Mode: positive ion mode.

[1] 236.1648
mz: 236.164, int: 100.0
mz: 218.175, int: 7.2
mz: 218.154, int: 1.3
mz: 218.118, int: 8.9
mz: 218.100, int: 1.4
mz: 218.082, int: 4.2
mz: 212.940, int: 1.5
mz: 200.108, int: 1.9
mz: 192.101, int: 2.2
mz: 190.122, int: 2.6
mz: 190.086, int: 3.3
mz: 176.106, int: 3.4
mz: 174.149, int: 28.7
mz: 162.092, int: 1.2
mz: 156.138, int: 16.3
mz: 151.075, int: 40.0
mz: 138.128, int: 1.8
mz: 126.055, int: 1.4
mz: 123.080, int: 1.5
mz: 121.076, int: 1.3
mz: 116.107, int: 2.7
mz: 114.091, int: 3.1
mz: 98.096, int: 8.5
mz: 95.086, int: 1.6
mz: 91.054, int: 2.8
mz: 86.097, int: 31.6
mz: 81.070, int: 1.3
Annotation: Ion formula probably C14H22NO2+. RT 0.7 min.
Fragment ions: 86.097 C5H12N+ loss of C9H10O2; 91.054 C7H7+ loss of C7H15NO2; 95.086 C7H11+ loss of C7H11NO2; 98.096 C6H12N+ loss of C8H10O2; 114.091 C6H12NO+ loss of C8H10O; 116.107 C6H14NO+ loss of C8H8O; 138.128 C9H16N+ loss of C5H6O2; 151.075 C9H11O2+ loss of C5H11N; 156.138 C9H18NO+ loss of C5H4O; 176.106 C11H14NO+ loss of C3H8O; 190.122 C12H16NO+ loss of C2H6O; 192.101 C11H14NO2+ loss of C3H8; 236.164 C14H22NO2+ (precursor)

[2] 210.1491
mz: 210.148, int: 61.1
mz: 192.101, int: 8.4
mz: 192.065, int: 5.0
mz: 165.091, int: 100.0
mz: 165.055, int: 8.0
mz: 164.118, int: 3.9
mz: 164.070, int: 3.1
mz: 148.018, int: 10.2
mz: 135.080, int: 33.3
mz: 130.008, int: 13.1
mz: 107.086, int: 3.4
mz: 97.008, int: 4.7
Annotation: The ion is C12H20NO2+. RT 0.7 min.
Fragment ions: 135.080 C9H11O+ loss of C3H9NO; 165.091 C10H13O2+ loss of C2H7N; 210.148 C12H20NO2+ (precursor)

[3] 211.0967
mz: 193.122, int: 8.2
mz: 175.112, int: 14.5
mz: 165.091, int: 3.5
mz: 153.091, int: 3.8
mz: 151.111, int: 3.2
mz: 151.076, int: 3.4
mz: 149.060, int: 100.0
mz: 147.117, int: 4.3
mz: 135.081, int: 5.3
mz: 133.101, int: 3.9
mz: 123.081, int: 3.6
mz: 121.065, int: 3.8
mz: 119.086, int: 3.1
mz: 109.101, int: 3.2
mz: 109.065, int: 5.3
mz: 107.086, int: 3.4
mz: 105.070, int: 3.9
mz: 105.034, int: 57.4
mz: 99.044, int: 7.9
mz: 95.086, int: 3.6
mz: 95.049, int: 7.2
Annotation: The ion is C11H15O4+. Class: Benzene and substituted derivatives. RT 0.9 min.
Fragment ions: 95.049 C6H7O+ loss of C5H8O3; 99.044 C5H7O2+ loss of C6H8O2; 105.034 C7H5O+ loss of C4H10O3; 109.065 C7H9O+ loss of C4H6O3; 135.081 C9H11O+ loss of C2H4O3; 149.060 C9H9O2+ loss of C2H6O2

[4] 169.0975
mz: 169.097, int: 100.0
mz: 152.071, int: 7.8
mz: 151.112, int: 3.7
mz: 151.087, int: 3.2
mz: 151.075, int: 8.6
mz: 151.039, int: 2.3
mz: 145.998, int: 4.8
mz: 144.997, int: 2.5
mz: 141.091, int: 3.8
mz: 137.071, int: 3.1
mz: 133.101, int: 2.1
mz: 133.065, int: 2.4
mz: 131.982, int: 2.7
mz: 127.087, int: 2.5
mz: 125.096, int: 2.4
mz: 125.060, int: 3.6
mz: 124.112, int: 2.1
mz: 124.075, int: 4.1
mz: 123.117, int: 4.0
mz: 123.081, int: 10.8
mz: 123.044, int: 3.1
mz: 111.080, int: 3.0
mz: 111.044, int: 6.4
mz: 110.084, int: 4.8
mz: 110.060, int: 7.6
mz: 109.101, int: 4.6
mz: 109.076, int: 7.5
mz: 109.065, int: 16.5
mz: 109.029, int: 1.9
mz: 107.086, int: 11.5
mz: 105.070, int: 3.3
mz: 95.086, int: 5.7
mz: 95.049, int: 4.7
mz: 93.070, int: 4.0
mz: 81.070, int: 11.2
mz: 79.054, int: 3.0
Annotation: C8H13N2O2+; most likely C8H12N2O2 as [M+H]+. No structure assigned. RT 0.9 min.
Fragment ions: 79.054 C6H7+ loss of C2H6N2O2; 81.070 C6H9+ loss of C2H4N2O2; 93.070 C7H9+ loss of CH4N2O2; 95.049 C6H7O+ loss of C2H6N2O; 95.086 C7H11+ loss of CH2N2O2; 109.029 C6H5O2+ loss of C2H8N2; 109.065 C7H9O+ loss of CH4N2O; 109.076 C6H9N2+ loss of C2H4O2; 110.060 C6H8NO+ loss of C2H5NO; 111.044 C6H7O2+ loss of C2H6N2; 111.080 C7H11O+ loss of CH2N2O; 123.044 C7H7O2+ loss of CH6N2; 124.075 C7H10NO+ loss of CH3NO; 125.060 C7H9O2+ loss of CH4N2; 127.087 C6H11N2O+ loss of C2H2O; 137.071 C7H9N2O+ loss of CH4O; 151.087 C8H11N2O+ loss of H2O; 152.071 C8H10NO2+ loss of NH3; 169.097 C8H13N2O2+ (precursor)

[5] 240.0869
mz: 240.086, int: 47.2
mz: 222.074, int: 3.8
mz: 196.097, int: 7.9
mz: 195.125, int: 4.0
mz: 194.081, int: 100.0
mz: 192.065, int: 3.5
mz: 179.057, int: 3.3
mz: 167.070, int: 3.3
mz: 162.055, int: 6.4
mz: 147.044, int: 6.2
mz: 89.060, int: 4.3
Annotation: C11H14NO5+; most likely C11H13NO5 as [M+H]+. No structure assigned. RT 0.9 min.
Fragment ions: 89.060 C4H9O2+ loss of C7H5NO3; 147.044 C9H7O2+ loss of C2H7NO3; 162.055 C9H8NO2+ loss of C2H6O3; 194.081 C10H12NO3+ loss of CH2O2; 196.097 C10H14NO3+ loss of CO2; 240.086 C11H14NO5+ (precursor)

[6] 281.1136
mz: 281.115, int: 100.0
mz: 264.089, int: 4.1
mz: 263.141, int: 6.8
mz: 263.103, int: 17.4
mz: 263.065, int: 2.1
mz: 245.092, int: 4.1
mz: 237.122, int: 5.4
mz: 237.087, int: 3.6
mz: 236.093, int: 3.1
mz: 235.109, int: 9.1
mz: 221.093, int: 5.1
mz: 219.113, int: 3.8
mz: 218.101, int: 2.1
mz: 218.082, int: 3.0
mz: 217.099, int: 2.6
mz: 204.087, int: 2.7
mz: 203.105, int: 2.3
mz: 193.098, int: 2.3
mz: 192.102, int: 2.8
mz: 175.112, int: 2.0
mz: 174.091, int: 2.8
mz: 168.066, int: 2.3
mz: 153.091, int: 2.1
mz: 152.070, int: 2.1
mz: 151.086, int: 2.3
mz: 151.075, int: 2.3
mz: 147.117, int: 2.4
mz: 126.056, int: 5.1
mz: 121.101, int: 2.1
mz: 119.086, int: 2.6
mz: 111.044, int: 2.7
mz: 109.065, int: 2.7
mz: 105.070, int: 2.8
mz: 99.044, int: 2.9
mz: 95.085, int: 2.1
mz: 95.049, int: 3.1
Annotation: The ion is C13H17N2O5+. RT 1.0 min.
Fragment ions: 95.049 C6H7O+ loss of C7H10N2O4; 95.085 C7H11+ loss of C6H6N2O5; 99.044 C5H7O2+ loss of C8H10N2O3; 105.070 C8H9+ loss of C5H8N2O5; 109.065 C7H9O+ loss of C6H8N2O4; 111.044 C6H7O2+ loss of C7H10N2O3; 119.086 C9H11+ loss of C4H6N2O5; 121.101 C9H13+ loss of C4H4N2O5; 126.056 C6H8NO2+ loss of C7H9NO3; 147.117 C11H15+ loss of C2H2N2O5; 151.075 C9H11O2+ loss of C4H6N2O3; 151.086 C8H11N2O+ loss of C5H6O4; 152.070 C8H10NO2+ loss of C5H7NO3; 153.091 C9H13O2+ loss of C4H4N2O3; 168.066 C8H10NO3+ loss of C5H7NO2; 174.091 C11H12NO+ loss of C2H5NO4; 175.112 C12H15O+ loss of CH2N2O4; 192.102 C11H14NO2+ loss of C2H3NO3; 204.087 C8H14NO5+ loss of C5H3N; 218.082 C12H12NO3+ loss of CH5NO2; 219.113 C12H15N2O2+ loss of CH2O3; 236.093 C12H14NO4+ loss of CH3NO; 237.087 C11H13N2O4+ loss of C2H4O; 245.092 C13H13N2O3+ loss of 2 H2O; 263.103 C13H15N2O4+ loss of H2O; 281.115 C13H17N2O5+ (precursor)

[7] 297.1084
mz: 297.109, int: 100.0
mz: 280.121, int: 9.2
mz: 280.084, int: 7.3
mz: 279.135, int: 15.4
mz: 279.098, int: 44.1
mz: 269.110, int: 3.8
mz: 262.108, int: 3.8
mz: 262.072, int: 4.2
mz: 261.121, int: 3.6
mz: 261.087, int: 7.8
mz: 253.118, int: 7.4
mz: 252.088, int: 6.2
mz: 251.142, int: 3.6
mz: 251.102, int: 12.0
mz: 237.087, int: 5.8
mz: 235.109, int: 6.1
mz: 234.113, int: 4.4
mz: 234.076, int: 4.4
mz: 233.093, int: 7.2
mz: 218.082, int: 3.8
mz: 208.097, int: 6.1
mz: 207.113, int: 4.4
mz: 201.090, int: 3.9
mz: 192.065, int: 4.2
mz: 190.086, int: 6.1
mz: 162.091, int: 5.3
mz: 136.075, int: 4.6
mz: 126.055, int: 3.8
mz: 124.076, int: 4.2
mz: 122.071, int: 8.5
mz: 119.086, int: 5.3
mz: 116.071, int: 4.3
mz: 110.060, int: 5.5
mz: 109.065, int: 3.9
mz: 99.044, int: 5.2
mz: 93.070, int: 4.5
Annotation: The ion is C13H17N2O6+. RT 1.0 min.
Fragment ions: 93.070 C7H9+; 99.044 C5H7O2+ loss of C8H10N2O4; 109.065 C7H9O+ loss of C6H8N2O5; 110.060 C6H8NO+ loss of C7H9NO5; 116.071 C5H10NO2+ loss of C8H7NO4; 119.086 C9H11+ loss of C4H6N2O6; 124.076 C7H10NO+ loss of C6H7NO5; 126.055 C6H8NO2+ loss of C7H9NO4; 136.075 C8H10NO+ loss of C5H7NO5; 162.091 C10H12NO+ loss of C3H5NO5; 190.086 C11H12NO2+ loss of C2H5NO4; 192.065 C10H10NO3+ loss of C3H7NO3; 207.113 C11H15N2O2+ loss of C2H2O4; 208.097 C11H14NO3+ loss of C2H3NO3; 218.082 C12H12NO3+ loss of CH5NO3; 233.093 C12H13N2O3+ loss of CH2O2 + H2O; 234.076 C12H12NO4+ loss of CH5NO2; 235.109 C12H15N2O3+ loss of CH2O3; 237.087 C11H13N2O4+ loss of C2H4O2; 251.102 C12H15N2O4+ loss of CH2O2; 252.088 C12H14NO5+ loss of CH3NO; 253.118 C12H17N2O4+ loss of CO2; 261.087 C13H13N2O4+ loss of 2 H2O; 262.072 C13H12NO5+ loss of H2O + NH3; 279.098 C13H15N2O5+ loss of H2O; 297.109 C13H17N2O6+ (precursor)

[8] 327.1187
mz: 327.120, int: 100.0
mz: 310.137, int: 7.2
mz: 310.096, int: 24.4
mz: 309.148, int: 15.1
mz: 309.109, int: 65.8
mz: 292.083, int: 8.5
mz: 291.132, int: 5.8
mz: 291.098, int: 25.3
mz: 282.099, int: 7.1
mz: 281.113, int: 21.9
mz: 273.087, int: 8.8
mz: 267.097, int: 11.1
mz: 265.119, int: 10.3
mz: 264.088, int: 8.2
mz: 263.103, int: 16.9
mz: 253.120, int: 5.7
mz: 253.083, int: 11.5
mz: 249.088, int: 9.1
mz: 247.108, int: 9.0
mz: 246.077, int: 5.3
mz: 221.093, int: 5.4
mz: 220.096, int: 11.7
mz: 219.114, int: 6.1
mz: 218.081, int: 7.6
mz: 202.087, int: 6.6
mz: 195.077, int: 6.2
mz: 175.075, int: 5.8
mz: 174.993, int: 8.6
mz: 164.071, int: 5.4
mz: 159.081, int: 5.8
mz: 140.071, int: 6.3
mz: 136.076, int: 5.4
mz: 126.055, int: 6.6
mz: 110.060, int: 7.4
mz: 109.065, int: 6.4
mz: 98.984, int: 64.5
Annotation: The ion is C14H19N2O7+. RT 1.0 min.
Fragment ions: 109.065 C7H9O+; 110.060 C6H8NO+; 126.055 C6H8NO2+; 136.076 C8H10NO+ loss of C6H9NO6; 140.071 C7H10NO2+ loss of C7H9NO5; 159.081 C11H11O+ loss of C3H8N2O6; 164.071 C9H10NO2+ loss of C5H9NO5; 175.075 C11H11O2+ loss of C3H8N2O5; 195.077 C9H11N2O3+ loss of C5H8O4; 202.087 C12H12NO2+ loss of C2H7NO5; 218.081 C12H12NO3+ loss of C2H7NO4; 220.096 C12H14NO3+ loss of C2H5NO4; 221.093 C11H13N2O3+ loss of C3H6O4; 246.077 C13H12NO4+ loss of CH7NO3; 247.108 C13H15N2O3+ loss of CH4O4; 249.088 C12H13N2O4+ loss of C2H6O3; 263.103 C13H15N2O4+ loss of CH2O2 + H2O; 264.088 C13H14NO5+ loss of CH5NO2; 265.119 C13H17N2O4+ loss of CH2O3; 273.087 C14H13N2O4+ loss of 3 H2O; 281.113 C13H17N2O5+ loss of CH2O2; 291.098 C14H15N2O5+ loss of 2 H2O; 309.109 C14H17N2O6+ loss of H2O; 327.120 C14H19N2O7+ (precursor)

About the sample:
Source given for the study: environmental samples
Mass spectrometer: Q Exactive
Study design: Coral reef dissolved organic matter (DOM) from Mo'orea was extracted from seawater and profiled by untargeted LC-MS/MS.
Material: seawater DOM (PPL extract)
Method: Q Exactive LC-MS/MS, PPL extract
Setting: coral reef, Mo'orea
Project: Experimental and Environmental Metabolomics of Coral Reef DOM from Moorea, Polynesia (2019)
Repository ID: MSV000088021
